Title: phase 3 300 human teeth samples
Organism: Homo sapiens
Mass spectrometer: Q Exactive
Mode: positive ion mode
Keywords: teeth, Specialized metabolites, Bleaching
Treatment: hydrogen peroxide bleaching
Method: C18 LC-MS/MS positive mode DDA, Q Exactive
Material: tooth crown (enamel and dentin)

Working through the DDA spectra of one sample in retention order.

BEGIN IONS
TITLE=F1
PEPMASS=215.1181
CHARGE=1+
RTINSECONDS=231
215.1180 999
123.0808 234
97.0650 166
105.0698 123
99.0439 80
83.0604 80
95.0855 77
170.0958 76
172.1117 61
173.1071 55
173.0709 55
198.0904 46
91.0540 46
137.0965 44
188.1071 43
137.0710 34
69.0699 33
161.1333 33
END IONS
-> Main product ions: 123.0808 C8H11O+, 105.0698 C8H9+, 97.0650 C6H9O+. The ion is C13H15N2O+. Confidence 0.97.

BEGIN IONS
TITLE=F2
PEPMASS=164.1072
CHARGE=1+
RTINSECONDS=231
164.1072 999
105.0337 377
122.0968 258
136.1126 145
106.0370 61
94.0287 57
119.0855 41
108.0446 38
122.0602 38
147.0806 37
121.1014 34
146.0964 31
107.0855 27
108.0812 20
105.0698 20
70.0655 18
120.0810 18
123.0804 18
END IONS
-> Peaks explained: 122.0968 C8H12N+, 105.0337 C7H5O+. The ion is C10H14NO+. Confidence 1.00.

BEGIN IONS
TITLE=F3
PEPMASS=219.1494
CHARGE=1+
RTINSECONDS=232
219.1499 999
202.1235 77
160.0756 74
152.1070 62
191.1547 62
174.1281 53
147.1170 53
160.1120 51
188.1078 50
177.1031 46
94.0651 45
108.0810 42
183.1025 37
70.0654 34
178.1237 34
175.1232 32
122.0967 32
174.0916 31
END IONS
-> Tentative composition C13H19N2O+. Confidence 0.57.

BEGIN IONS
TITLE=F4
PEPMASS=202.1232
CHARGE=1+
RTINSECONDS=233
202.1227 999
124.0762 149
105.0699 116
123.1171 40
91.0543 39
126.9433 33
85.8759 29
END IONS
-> The ion is C13H16NO+. Confidence 0.93.

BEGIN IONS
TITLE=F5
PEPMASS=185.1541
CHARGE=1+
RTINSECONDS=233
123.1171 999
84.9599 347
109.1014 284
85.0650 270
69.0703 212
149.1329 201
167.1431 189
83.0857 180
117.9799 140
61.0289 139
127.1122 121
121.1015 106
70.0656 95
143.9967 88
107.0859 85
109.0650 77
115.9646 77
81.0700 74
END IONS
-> Ion C11H21O2+, likely [M+H]+ of C11H20O2; structure open. Confidence 0.95.
Structure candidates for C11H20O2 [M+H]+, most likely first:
- undecane-2,9-dione, CCC(=O)CCCCCCC(C)=O, p=10%
- CCC(=O)C1(C)CC(O)CC1(C)C, p=4%
- not listed, p=86%

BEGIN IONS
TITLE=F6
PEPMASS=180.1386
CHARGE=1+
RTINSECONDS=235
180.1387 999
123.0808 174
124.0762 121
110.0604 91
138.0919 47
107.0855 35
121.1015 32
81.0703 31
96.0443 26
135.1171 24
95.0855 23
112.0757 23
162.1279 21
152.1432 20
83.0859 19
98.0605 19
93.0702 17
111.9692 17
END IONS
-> Assigned ions: 124.0762 C7H10NO+, 123.0808 C8H11O+. The ion is C11H18NO+. Confidence 1.00.

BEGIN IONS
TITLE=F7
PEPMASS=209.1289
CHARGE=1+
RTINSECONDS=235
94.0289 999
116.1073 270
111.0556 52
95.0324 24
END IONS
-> Fragment formulas: 116.1073 C6H14NO+, 111.0556 C5H7N2O+, 94.0289 C5H4NO+. The ion is C11H17N2O2+. Confidence 1.00.

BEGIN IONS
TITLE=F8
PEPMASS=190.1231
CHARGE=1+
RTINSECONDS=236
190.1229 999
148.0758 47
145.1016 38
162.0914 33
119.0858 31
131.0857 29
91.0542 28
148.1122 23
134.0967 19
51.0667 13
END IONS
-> Fragment formulas: 148.0758 C9H10NO+, 145.1016 C11H13+. The ion is C12H16NO+. Confidence 0.99.

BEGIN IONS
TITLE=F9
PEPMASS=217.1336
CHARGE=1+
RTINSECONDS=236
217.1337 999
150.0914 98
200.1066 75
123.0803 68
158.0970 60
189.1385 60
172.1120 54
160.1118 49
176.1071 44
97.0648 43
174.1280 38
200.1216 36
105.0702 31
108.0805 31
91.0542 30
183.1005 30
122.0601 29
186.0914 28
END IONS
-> Fragments: 200.1066 C13H14NO+, 150.0914 C9H12NO+. The ion is C13H17N2O+. Confidence 0.96.

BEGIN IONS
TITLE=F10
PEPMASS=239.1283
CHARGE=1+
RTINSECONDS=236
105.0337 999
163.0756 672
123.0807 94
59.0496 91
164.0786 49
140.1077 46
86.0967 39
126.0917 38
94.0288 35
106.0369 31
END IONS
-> Fragments: 163.0756 C10H11O2+, 123.0807 C8H11O+, 105.0337 C7H5O+, 59.0496 C3H7O+. Ion C13H19O4+, likely [M+H]+ of C13H18O4; structure open. Confidence 0.96.
Structure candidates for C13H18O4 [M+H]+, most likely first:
- 2-[2-(2-methoxyethoxy)ethoxy]-1-phenylethanone, COCCOCCOCC(=O)c1ccccc1, p=14%
- 1-(2-hydroxypropoxy)propan-2-yl benzoate, CC(O)COCC(C)OC(=O)c1ccccc1, p=9%
- not listed, p=77%

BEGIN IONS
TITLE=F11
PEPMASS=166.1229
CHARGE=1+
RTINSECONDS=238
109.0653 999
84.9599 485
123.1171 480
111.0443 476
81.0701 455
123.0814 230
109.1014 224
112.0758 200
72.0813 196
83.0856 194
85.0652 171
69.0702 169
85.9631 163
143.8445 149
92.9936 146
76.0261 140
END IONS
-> Fragments: 123.1171 C9H15+, 109.0653 C7H9O+, 81.0701 C6H9+. The ion is C10H16NO+. Confidence 0.99.

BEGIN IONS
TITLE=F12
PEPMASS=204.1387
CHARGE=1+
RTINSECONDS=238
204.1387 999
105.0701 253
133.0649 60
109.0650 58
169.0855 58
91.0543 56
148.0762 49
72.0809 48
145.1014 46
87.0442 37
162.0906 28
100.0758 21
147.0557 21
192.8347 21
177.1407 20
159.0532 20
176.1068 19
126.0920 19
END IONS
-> Main product ions: 133.0649 C9H9O+, 105.0701 C8H9+. The ion is C13H18NO+. Confidence 0.97.
